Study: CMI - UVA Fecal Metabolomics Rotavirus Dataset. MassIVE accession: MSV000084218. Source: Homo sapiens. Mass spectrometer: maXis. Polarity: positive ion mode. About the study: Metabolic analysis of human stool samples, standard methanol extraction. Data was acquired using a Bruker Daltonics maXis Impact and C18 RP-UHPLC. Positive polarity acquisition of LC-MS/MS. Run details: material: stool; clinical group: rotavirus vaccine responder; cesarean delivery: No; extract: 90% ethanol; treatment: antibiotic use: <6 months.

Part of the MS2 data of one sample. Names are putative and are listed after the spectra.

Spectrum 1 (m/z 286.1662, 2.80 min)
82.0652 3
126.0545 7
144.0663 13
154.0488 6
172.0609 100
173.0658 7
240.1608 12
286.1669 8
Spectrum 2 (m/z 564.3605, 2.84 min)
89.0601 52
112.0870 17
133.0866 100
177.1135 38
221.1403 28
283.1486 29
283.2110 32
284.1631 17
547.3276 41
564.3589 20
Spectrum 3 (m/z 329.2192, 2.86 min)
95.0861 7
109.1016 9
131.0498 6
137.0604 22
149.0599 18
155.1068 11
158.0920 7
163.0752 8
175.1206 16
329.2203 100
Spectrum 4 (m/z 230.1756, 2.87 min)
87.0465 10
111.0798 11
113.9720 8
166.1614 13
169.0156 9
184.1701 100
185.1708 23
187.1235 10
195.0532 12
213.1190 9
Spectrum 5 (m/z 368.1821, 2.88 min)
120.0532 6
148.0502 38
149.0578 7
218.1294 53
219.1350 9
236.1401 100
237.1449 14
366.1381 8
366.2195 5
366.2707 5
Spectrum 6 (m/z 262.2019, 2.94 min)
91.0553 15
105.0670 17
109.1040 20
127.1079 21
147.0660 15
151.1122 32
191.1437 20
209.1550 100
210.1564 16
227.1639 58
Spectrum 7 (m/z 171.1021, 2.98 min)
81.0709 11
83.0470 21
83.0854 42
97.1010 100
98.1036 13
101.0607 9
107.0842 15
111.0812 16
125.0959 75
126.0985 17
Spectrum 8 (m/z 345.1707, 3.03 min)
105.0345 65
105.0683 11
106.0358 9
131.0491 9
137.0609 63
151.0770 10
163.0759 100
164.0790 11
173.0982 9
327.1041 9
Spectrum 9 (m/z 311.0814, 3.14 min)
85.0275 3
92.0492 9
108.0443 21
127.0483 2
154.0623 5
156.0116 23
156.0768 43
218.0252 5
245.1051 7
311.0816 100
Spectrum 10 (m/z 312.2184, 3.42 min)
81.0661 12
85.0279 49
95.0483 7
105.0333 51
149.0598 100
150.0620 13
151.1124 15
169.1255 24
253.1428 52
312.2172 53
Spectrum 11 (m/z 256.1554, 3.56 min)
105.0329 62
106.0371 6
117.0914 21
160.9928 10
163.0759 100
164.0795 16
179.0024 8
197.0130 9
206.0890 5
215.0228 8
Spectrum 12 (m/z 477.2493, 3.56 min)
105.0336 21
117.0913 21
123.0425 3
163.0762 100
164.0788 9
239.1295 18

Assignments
1 (286.1662): Ion C14H24NO5+, likely [M+H]+ of C14H23NO5; structure open. Likely class: Carboxylic acids and derivatives.
Peak formulas, by exact mass: m/z 286.1669 precursor; m/z 240.1608 C13H22NO3+ (CH2O2 lost); m/z 172.0609 C7H10NO4+; m/z 144.0663 C6H10NO3+; m/z 126.0545 C6H8NO2+
2 (564.3605): Ion formula C24H54NO13+; adduct and structure open. Likely class: Organooxygen compounds.
Peak formulas, by exact mass: m/z 564.3589 precursor; m/z 284.1631 C15H24O5+•; m/z 283.1486 C22H19+; m/z 221.1403 C13H19NO2+•; m/z 133.0866 C6H13O3+; m/z 89.0601 C4H9O2+
3 (329.2192): Ion C15H29N4O4+, likely [M+H]+ of C15H28N4O4; structure open. Likely class: Carboxylic acids and derivatives.
Peak formulas, by exact mass: m/z 329.2203 precursor; m/z 163.0752 C10H11O2+; m/z 158.0920 C6H12N3O2+; m/z 155.1068 C9H15O2+; m/z 149.0599 C9H9O2+; m/z 137.0604 C8H9O2+; m/z 131.0498 C9H7O+; m/z 109.1016 C8H13+; m/z 95.0861 C7H11+
4 (230.1756): Ion formula C12H24NO3+; adduct and structure open.
Peak formulas, by exact mass: m/z 184.1701 C11H22NO+ (CH2O2 lost); m/z 111.0798 C7H11O+
5 (368.1821): Ion C17H26N3O6+, likely [M+H]+ of C17H25N3O6; structure open. Likely class: Pyrimidine nucleosides.
Candidates for C17H25N3O6 [M+H]+, with the chance of each: CCCCCC(O)c1cnc2ccn(C3OC(CO)C(O)C3O)c(=O)n12 (in silico): 15%; other: 85%
Peak formulas, by exact mass: m/z 236.1401 C12H18N3O2+; m/z 218.1294 C12H16N3O+; m/z 148.0502 C7H6N3O+
6 (262.2019): Ion formula C13H28NO4+; adduct and structure open.
Peak formulas, by exact mass: m/z 227.1639 C13H23O3+ (H2O + NH3 lost); m/z 209.1550 C13H21O2+ (2 H2O + NH3 lost); m/z 191.1437 C13H19O+ (H9NO3 lost); m/z 151.1122 C10H15O+; m/z 147.0660 C6H11O4+; m/z 91.0553 C7H7+
7 (171.1021): Ion formula C9H15O3+; adduct and structure open.
Candidates for C9H14O3 [M+H]+, with the chance of each: 3-butyl-3-methyloxolane-2,5-dione, CCCCC1(C)CC(=O)OC1=O: 6%; 4-butyloxane-2,6-dione, CCCCC1CC(=O)OC(=O)C1: 4%; other: 90%
Peak formulas, by exact mass: m/z 125.0959 C8H13O+ (CH2O2 lost); m/z 111.0812 C7H11O+ (C2H4O2 lost); m/z 101.0607 C5H9O2+ (C4H6O lost); m/z 97.1010 C7H13+ (C2H2O3 lost); m/z 83.0854 C6H11+ (C3H4O3 lost); m/z 81.0709 C6H9+ (C3H6O3 lost)
8 (345.1707): Ion formula C20H25O5+; adduct and structure open.
Peak formulas, by exact mass: m/z 163.0759 C10H11O2+; m/z 137.0609 C8H9O2+; m/z 131.0491 C9H7O+; m/z 105.0345 C7H5O+
9 (311.0814): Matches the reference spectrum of Sulfadimethoxine. Formula C12H14N4O4S, ion [M+H]+, structure COc1cc(NS(=O)(=O)c2ccc(N)cc2)nc(OC)n1. The spectrum does not separate it from Sulfadoxine (COc1ncnc(NS(=O)(=O)c2ccc(N)cc2)c1OC). Belongs to Benzenoids / Benzene and substituted derivatives.
Peak formulas, by exact mass: m/z 311.0816 precursor; m/z 218.0252 C9H6N4OS+•; m/z 156.0768 C6H10N3O2+; m/z 156.0116 C6H6NO2S+; m/z 108.0443 C6H6NO+; m/z 92.0492 C6H6N+
10 (312.2184): Ion formula C17H30NO4+; adduct and structure open.
Peak formulas, by exact mass: m/z 312.2172 precursor; m/z 253.1428 C14H21O4+ (C3H9N lost); m/z 151.1124 C10H15O+; m/z 149.0598 C9H9O2+; m/z 105.0333 C7H5O+; m/z 85.0279 C4H5O2+
11 (256.1554): Ion C13H22NO4+, likely [M+NH4]+ of C13H18O4; structure open. Likely class: Benzene and substituted derivatives.
Candidates for C13H18O4 [M+NH4]+, with the chance of each: 1-(2-hydroxypropoxy)propan-2-yl benzoate, CC(O)COCC(C)OC(=O)c1ccccc1: 28%; 1-(1-hydroxypropan-2-yloxy)propan-2-yl benzoate, CC(CO)OCC(C)OC(=O)c1ccccc1: 9%; 2-(2-hydroxypropoxy)propyl benzoate, CC(O)COC(C)COC(=O)c1ccccc1: 7%; 2-(1-hydroxypropan-2-yloxy)propyl benzoate, CC(CO)OC(C)COC(=O)c1ccccc1: 3%; other: 53%
Peak formulas, by exact mass: m/z 163.0759 C10H11O2+ (C3H11NO2 lost); m/z 117.0914 C6H13O2+; m/z 105.0329 C7H5O+
12 (477.2493): Ion formula C26H37O8+; adduct and structure open. Likely class: Benzene and substituted derivatives.
Candidates for C13H18O4 [2M+H]+, with the chance of each: 1-(2-hydroxypropoxy)propan-2-yl benzoate, CC(O)COCC(C)OC(=O)c1ccccc1: 30%; 3-(3-hydroxypropoxy)propyl benzoate, O=C(OCCCOCCCO)c1ccccc1: 12%; 1-(1-hydroxypropan-2-yloxy)propan-2-yl benzoate, CC(CO)OCC(C)OC(=O)c1ccccc1: 8%; 2-(2-hydroxypropoxy)propyl benzoate, CC(O)COC(C)COC(=O)c1ccccc1: 7%; other: 43%
Peak formulas, by exact mass: m/z 239.1295 C13H19O4+; m/z 163.0762 C10H11O2+; m/z 117.0913 C6H13O2+; m/z 105.0336 C7H5O+
